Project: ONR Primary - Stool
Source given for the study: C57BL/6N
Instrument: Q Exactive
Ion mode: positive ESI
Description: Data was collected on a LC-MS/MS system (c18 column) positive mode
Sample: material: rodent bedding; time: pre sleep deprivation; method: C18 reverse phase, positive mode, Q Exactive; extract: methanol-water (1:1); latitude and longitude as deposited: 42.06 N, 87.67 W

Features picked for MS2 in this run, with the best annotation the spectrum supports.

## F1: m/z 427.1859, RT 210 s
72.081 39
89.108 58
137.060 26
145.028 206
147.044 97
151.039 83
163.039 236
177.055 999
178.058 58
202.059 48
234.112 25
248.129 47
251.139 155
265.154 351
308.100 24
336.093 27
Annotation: Ion C23H27N2O6+, likely [M+H]+ of C23H26N2O6; structure open. Confidence 0.99.
Assigned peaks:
89.108: C4H13N2+
145.028: C9H5O2+
147.044: C9H7O2+
151.039: C8H7O3+
163.039: C9H7O3+
177.055: C10H9O3+
251.139: C13H19N2O3+
265.154: C14H21N2O3+
Possible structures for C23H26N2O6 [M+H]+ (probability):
20% COc1cc(C=CC(=O)NCCCCNC(=O)C=Cc2ccc(O)c(O)c2)ccc1O (in silico)
80% other

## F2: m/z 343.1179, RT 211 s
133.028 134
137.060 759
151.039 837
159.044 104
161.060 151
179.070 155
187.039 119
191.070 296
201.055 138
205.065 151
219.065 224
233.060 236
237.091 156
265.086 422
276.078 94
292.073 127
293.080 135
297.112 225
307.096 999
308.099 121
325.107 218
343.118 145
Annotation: Composition C19H19O6+; not identified further. Confidence 0.95.
Assigned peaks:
133.028: C8H5O2+
137.060: C8H9O2+
151.039: C8H7O3+
159.044: C10H7O2+
161.060: C10H9O2+
179.070: C10H11O3+
187.039: C11H7O3+
191.070: C11H11O3+
201.055: C12H9O3+
205.065: C15H9O+
219.065: C12H11O4+
233.060: C16H9O2+
237.091: C16H13O2+
265.086: C17H13O3+ (loss of C2H6O3)
292.073: C18H12O4+•
293.080: C18H13O4+ (loss of CH6O2)
297.112: C18H17O4+ (loss of CH2O2)
307.096: C19H15O4+ (loss of 2 H2O)
325.107: C19H17O5+ (loss of H2O)
343.118: precursor

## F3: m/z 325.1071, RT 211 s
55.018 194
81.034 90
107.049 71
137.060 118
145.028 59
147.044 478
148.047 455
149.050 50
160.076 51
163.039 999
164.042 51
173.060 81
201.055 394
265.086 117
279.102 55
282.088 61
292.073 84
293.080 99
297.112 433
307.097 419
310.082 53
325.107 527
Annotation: Composition C19H17O5+; not identified further. Confidence 0.99.
Assigned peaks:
55.018: C3H3O+
81.034: C5H5O+
107.049: C7H7O+
137.060: C8H9O2+
145.028: C9H5O2+
147.044: C9H7O2+
163.039: C9H7O3+
173.060: C11H9O2+
201.055: C12H9O3+
265.086: C17H13O3+ (loss of C2H4O2)
279.102: C18H15O3+ (loss of CH2O2)
293.080: C18H13O4+ (loss of CH4O)
297.112: C18H17O4+ (loss of CO)
307.097: C19H15O4+ (loss of H2O)
325.107: precursor

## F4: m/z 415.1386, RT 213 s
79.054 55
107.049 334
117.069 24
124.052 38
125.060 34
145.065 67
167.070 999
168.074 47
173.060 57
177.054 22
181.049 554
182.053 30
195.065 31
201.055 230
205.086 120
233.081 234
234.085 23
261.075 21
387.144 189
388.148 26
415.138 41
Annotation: Composition C22H23O8+; not identified further. Confidence 0.99.
Assigned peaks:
79.054: C6H7+
107.049: C7H7O+
145.065: C10H9O+
167.070: C9H11O3+
173.060: C11H9O2+
181.049: C9H9O4+
201.055: C12H9O3+
205.086: C12H13O3+
233.081: C13H13O4+
387.144: C21H23O7+ (loss of CO)
415.138: precursor

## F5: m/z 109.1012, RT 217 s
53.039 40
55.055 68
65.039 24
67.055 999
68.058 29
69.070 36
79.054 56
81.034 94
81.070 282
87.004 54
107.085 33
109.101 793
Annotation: Composition C8H13+; not identified further. Possibly formed in the source. Confidence 1.00.
Assigned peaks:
53.039: C4H5+ (loss of C4H8)
55.055: C4H7+ (loss of C4H6)
67.055: C5H7+ (loss of C3H6)
79.054: C6H7+ (loss of C2H6)
81.070: C6H9+ (loss of C2H4)
109.101: precursor

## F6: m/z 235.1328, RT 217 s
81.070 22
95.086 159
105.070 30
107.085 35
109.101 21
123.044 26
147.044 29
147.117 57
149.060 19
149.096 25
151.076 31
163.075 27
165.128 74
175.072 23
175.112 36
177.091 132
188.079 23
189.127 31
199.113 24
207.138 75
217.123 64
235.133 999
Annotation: Composition C14H19O3+; not identified further. Confidence 0.99.
Assigned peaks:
81.070: C6H9+
95.086: C7H11+
105.070: C8H9+
107.085: C8H11+
109.101: C8H13+
123.044: C7H7O2+
147.044: C9H7O2+ (loss of C5H12O)
147.117: C11H15+ (loss of C3H4O3)
149.060: C9H9O2+ (loss of C5H10O)
149.096: C10H13O+ (loss of C4H6O2)
151.076: C9H11O2+ (loss of C5H8O)
163.075: C10H11O2+ (loss of C4H8O)
165.128: C11H17O+ (loss of C3H2O2)
175.112: C12H15O+ (loss of C2H4O2)
177.091: C11H13O2+ (loss of C3H6O)
189.127: C13H17O+ (loss of CH2O2)
199.113: C14H15O+ (loss of 2 H2O)
207.138: C13H19O2+ (loss of CO)
217.123: C14H17O2+ (loss of H2O)
235.133: precursor

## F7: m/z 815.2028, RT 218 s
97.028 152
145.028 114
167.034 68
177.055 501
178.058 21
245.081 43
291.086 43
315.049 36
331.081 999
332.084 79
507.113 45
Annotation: C38H38O20, [M+H]+: O1C(Oc2cc(O)c3c(=O)cc(-c4cc(OC)c(O)c(OC)c4)oc3c2)C(OC2OC(COC(=O)C=Cc3ccc(O)cc3)C(O)C(O)C2O)C(O)C(O)C1C(=O)O or an isomer (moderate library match).
Assigned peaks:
177.055: C10H9O3+
245.081: C14H13O4+
291.086: C15H15O6+
315.049: C16H11O7+
331.081: C17H15O7+
507.113: C23H23O13+

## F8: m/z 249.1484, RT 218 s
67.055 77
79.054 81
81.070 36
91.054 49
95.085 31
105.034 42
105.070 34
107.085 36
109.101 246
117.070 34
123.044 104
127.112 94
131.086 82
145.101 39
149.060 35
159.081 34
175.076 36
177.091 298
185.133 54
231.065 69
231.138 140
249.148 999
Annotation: Composition C15H21O3+; not identified further. Confidence 1.00.
Assigned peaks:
67.055: C5H7+
79.054: C6H7+
81.070: C6H9+
91.054: C7H7+
95.085: C7H11+
105.034: C7H5O+
105.070: C8H9+
107.085: C8H11+
109.101: C8H13+
117.070: C9H9+
123.044: C7H7O2+
127.112: C8H15O+
131.086: C10H11+
145.101: C11H13+
149.060: C9H9O2+
159.081: C11H11O+ (loss of C4H10O2)
175.076: C11H11O2+ (loss of C4H10O)
177.091: C11H13O2+ (loss of C4H8O)
185.133: C14H17+ (loss of CH2O2 + H2O)
231.138: C15H19O2+ (loss of H2O)
249.148: precursor

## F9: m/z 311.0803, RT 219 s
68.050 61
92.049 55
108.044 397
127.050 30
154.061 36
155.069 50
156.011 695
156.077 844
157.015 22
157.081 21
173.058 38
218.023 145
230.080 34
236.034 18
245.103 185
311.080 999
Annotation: C12H14N4O4S, seen as [M+H]+. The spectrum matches Sulfadimethoxine, COc1cc(NS(=O)(=O)c2ccc(N)cc2)nc(OC)n1 (MSI level 2). The isomer Sulfadoxine (COc1ncnc(NS(=O)(=O)c2ccc(N)cc2)c1OC) fits about as well.
Assigned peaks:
92.049: C6H6N+
108.044: C6H6NO+
127.050: C5H7N2O2+
154.061: C6H8N3O2+
156.011: C6H6NO2S+
156.077: C6H10N3O2+
218.023: C6H8N3O4S+ (loss of C6H7N)
245.103: C12H13N4O2+ (loss of H2O2S)
311.080: precursor

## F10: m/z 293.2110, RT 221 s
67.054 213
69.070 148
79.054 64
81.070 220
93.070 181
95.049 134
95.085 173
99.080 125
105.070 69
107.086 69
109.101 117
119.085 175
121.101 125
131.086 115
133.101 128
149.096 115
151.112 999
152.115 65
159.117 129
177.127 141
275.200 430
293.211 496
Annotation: Composition C18H29O3+; not identified further. Confidence 1.00.
Assigned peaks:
67.054: C5H7+
69.070: C5H9+
79.054: C6H7+
81.070: C6H9+
93.070: C7H9+
95.049: C6H7O+
95.085: C7H11+
99.080: C6H11O+
105.070: C8H9+
107.086: C8H11+
109.101: C8H13+
119.085: C9H11+
121.101: C9H13+
131.086: C10H11+
133.101: C10H13+
149.096: C10H13O+
151.112: C10H15O+
159.117: C12H15+
177.127: C12H17O+
275.200: C18H27O2+ (loss of H2O)
293.211: precursor

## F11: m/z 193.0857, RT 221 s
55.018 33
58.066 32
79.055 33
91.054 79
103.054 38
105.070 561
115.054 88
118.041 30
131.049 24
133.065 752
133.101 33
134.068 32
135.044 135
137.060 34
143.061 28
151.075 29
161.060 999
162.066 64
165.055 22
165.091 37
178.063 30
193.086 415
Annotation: [M+H-H2O]+ of Sinapyl alcohol (C11H14O4); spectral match. COc1cc(C=CCO)cc(OC)c1O.
Assigned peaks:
55.018: C3H3O+
79.055: C6H7+
91.054: C7H7+ benzyl/tropylium
103.054: C8H7+ (loss of C3H6O3)
105.070: C8H9+ (loss of C3H4O3)
115.054: C9H7+ (loss of C2H6O3)
131.049: C9H7O+ (loss of C2H6O2)
133.065: C9H9O+ (loss of C2H4O2)
135.044: C8H7O2+ (loss of C3H6O)
137.060: C8H9O2+ (loss of C3H4O)
161.060: C10H9O2+ (loss of CH4O)
165.055: C9H9O3+ (loss of C2H4)
165.091: C10H13O2+ (loss of CO)
193.086: precursor

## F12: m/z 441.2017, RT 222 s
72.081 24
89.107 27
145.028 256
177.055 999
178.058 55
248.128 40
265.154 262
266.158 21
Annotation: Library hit: Diferuloyl putrescine; C24H28N2O6; [M+H]+; COc1cc(C=CC(=O)NCCCCNC(=O)C=Cc2ccc(O)c(OC)c2)ccc1O.
Assigned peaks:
145.028: C9H5O2+
177.055: C10H9O3+ feruloyl acylium
248.128: C14H18NO3+
265.154: C14H21N2O3+

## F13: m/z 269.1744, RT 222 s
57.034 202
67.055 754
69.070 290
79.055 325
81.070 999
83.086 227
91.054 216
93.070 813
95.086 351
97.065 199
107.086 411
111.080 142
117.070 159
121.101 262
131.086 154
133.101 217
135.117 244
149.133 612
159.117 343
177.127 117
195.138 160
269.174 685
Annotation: Composition C15H25O4+; not identified further. Confidence 1.00.
Assigned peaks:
57.034: C3H5O+
67.055: C5H7+
69.070: C5H9+
79.055: C6H7+
81.070: C6H9+
83.086: C6H11+
91.054: C7H7+
93.070: C7H9+
95.086: C7H11+
97.065: C6H9O+
107.086: C8H11+
111.080: C7H11O+
117.070: C9H9+
121.101: C9H13+
131.086: C10H11+
133.101: C10H13+
135.117: C10H15+
149.133: C11H17+
159.117: C12H15+
177.127: C12H17O+ (loss of C3H8O3)
195.138: C12H19O2+ (loss of C3H6O2)
269.174: precursor

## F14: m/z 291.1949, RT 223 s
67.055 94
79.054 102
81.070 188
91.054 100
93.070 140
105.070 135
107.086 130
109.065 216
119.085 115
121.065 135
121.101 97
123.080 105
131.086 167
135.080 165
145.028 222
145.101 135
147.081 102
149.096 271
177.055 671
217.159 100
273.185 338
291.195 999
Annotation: Composition C18H27O3+; not identified further. Confidence 1.00.
Assigned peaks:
67.055: C5H7+
79.054: C6H7+
81.070: C6H9+
91.054: C7H7+
93.070: C7H9+
105.070: C8H9+
107.086: C8H11+
109.065: C7H9O+
119.085: C9H11+
121.065: C8H9O+
121.101: C9H13+
123.080: C8H11O+
131.086: C10H11+
135.080: C9H11O+
145.028: C9H5O2+
145.101: C11H13+
147.081: C10H11O+
149.096: C10H13O+
177.055: C10H9O3+
217.159: C15H21O+ (loss of C3H6O2)
273.185: C18H25O2+ (loss of H2O)
291.195: precursor

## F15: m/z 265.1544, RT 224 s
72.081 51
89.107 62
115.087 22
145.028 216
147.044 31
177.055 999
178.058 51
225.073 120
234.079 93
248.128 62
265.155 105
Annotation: [M+H]+, C14H20N2O3, COc1cc(C=CC(=O)NCCCCN)ccc1O, Feruloylputrescine [level 2] Possibly an in-source product of F12.
Assigned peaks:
72.081: C4H10N+
89.107: C4H13N2+
115.087: C5H11N2O+
145.028: C9H5O2+
177.055: C10H9O3+ feruloyl acylium
248.128: C14H18NO3+ (loss of NH3)
265.155: precursor

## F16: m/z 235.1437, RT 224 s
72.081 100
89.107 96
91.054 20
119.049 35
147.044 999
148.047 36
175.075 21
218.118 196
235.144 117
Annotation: Level 3: C13H18N2O2 | [M+H]+ | Coumaroyl putrescin or isomer | NCCCCNC(=O)C=Cc1ccc(O)cc1.
Assigned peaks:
89.107: C4H13N2+
91.054: C7H7+
119.049: C8H7O+
147.044: C9H7O2+ (loss of C4H12N2)
218.118: C13H16NO2+ (loss of NH3)
235.144: precursor

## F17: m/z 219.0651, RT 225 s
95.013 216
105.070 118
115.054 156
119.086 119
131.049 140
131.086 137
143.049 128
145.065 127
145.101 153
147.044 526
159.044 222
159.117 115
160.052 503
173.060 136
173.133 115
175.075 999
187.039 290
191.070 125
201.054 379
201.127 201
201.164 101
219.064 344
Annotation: Ion C12H11O4+, likely [M+H]+ of C12H10O4; structure open. Confidence 0.95.
Assigned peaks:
95.013: C5H3O2+
105.070: C8H9+
115.054: C9H7+
119.086: C9H11+ (loss of C3O4)
131.049: C9H7O+ (loss of C3H4O3)
131.086: C10H11+ (loss of C2O4)
143.049: C10H7O+ (loss of C2H4O3)
145.065: C10H9O+ (loss of C2H2O3)
147.044: C9H7O2+ (loss of C3H4O2)
159.044: C10H7O2+ (loss of C2H4O2)
160.052: C10H8O2+•
173.060: C11H9O2+ (loss of CH2O2)
175.075: C11H11O2+ (loss of CO2)
187.039: C11H7O3+ (loss of CH4O)
191.070: C11H11O3+ (loss of CO)
201.054: C12H9O3+ (loss of H2O)
219.064: precursor

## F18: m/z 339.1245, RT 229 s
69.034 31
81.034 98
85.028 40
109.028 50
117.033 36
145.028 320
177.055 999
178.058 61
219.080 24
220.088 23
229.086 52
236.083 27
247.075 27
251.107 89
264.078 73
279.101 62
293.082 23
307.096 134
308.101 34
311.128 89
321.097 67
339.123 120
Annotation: Composition C20H19O5+; not identified further. Confidence 0.96.
Assigned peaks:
81.034: C5H5O+
109.028: C6H5O2+
145.028: C9H5O2+
177.055: C10H9O3+
229.086: C14H13O3+
251.107: C17H15O2+ (loss of C3H4O3)
279.101: C18H15O3+ (loss of C2H4O2)
307.096: C19H15O4+ (loss of CH4O)
311.128: C19H19O4+ (loss of CO)
339.123: precursor

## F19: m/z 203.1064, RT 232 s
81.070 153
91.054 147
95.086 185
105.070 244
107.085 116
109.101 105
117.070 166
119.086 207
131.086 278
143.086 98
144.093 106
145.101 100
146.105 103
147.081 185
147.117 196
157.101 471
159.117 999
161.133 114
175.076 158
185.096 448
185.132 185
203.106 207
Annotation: Composition C13H15O2+; not identified further. Confidence 1.00.
Assigned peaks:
81.070: C6H9+
91.054: C7H7+
95.086: C7H11+
105.070: C8H9+ (loss of C5H6O2)
107.085: C8H11+ (loss of C5H4O2)
117.070: C9H9+ (loss of C4H6O2)
119.086: C9H11+ (loss of C4H4O2)
131.086: C10H11+ (loss of C3H4O2)
143.086: C11H11+ (loss of C2H4O2)
144.093: C11H12+•
145.101: C11H13+ (loss of C2H2O2)
147.081: C10H11O+ (loss of C3H4O)
147.117: C11H15+ (loss of C2O2)
157.101: C12H13+ (loss of CH2O2)
159.117: C12H15+ (loss of CO2)
175.076: C11H11O2+ (loss of C2H4)
185.096: C13H13O+ (loss of H2O)
203.106: precursor

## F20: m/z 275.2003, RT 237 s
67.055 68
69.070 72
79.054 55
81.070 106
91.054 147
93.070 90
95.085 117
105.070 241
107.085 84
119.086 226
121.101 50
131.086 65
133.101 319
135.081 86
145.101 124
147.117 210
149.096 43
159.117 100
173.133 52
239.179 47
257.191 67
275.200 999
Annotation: Composition C18H27O2+; not identified further. Confidence 1.00.
Assigned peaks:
67.055: C5H7+
69.070: C5H9+
79.054: C6H7+
81.070: C6H9+
91.054: C7H7+
93.070: C7H9+
95.085: C7H11+
105.070: C8H9+
107.085: C8H11+
119.086: C9H11+
121.101: C9H13+
131.086: C10H11+
133.101: C10H13+
135.081: C9H11O+
145.101: C11H13+
147.117: C11H15+
149.096: C10H13O+
159.117: C12H15+
173.133: C13H17+
239.179: C18H23+ (loss of 2 H2O)
275.200: precursor

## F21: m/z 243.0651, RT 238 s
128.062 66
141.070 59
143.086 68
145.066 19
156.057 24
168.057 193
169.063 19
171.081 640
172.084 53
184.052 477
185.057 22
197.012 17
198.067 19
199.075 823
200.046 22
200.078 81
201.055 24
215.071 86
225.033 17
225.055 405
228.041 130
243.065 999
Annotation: Composition C14H11O4+; not identified further. Confidence 0.99.
Assigned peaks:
141.070: C11H9+
143.086: C11H11+ (loss of C3O4)
168.057: C12H8O+•
171.081: C12H11O+ (loss of C2O3)
184.052: C12H8O2+•
199.075: C13H11O2+ (loss of CO2)
215.071: C13H11O3+ (loss of CO)
225.055: C14H9O3+ (loss of H2O)
228.041: C13H8O4+•
243.065: precursor

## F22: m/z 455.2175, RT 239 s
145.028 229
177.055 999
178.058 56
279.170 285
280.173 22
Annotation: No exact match. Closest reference: Diferuloyl putrescine, COc1cc(C=CC(=O)NCCCCNC(=O)C=Cc2ccc(O)c(OC)c2)ccc1O ([M+H]+ 441.2020), shifted by +14.0157 (+CH2). (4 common, 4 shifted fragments) Likely C25H30N2O6, observed as [M+H]+. Most simply one more CH2 (methylated form or homolog), position undetermined. The scaffold is a hypothesis.
Assigned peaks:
145.028: C9H5O2+
177.055: C10H9O3+
279.170: C15H23N2O3+

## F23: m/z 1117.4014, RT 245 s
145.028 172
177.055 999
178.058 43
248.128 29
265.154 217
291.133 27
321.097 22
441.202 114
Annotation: No confident match or formula.

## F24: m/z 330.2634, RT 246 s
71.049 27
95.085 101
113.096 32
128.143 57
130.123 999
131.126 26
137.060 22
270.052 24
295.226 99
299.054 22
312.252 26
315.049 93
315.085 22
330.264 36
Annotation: Composition C18H36NO4+; not identified further. Confidence 0.99.
Assigned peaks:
95.085: C7H11+
128.143: C8H18N+
130.123: C7H16NO+
295.226: C18H31O3+ (loss of H2O + NH3)
330.264: precursor

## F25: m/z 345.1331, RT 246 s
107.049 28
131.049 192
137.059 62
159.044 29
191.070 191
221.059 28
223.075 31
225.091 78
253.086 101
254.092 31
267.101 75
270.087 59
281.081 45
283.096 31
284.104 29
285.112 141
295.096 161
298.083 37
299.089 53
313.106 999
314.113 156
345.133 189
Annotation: Composition C19H21O6+; not identified further. Confidence 0.99.
Assigned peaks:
131.049: C9H7O+
137.059: C8H9O2+
191.070: C11H11O3+
225.091: C15H13O2+
253.086: C16H13O3+ (loss of C3H8O3)
267.101: C17H15O3+ (loss of C2H6O3)
281.081: C17H13O4+ (loss of C2H8O2)
285.112: C17H17O4+ (loss of C2H4O2)
295.096: C18H15O4+ (loss of CH6O2)
313.106: C18H17O5+ (loss of CH4O)
345.133: precursor
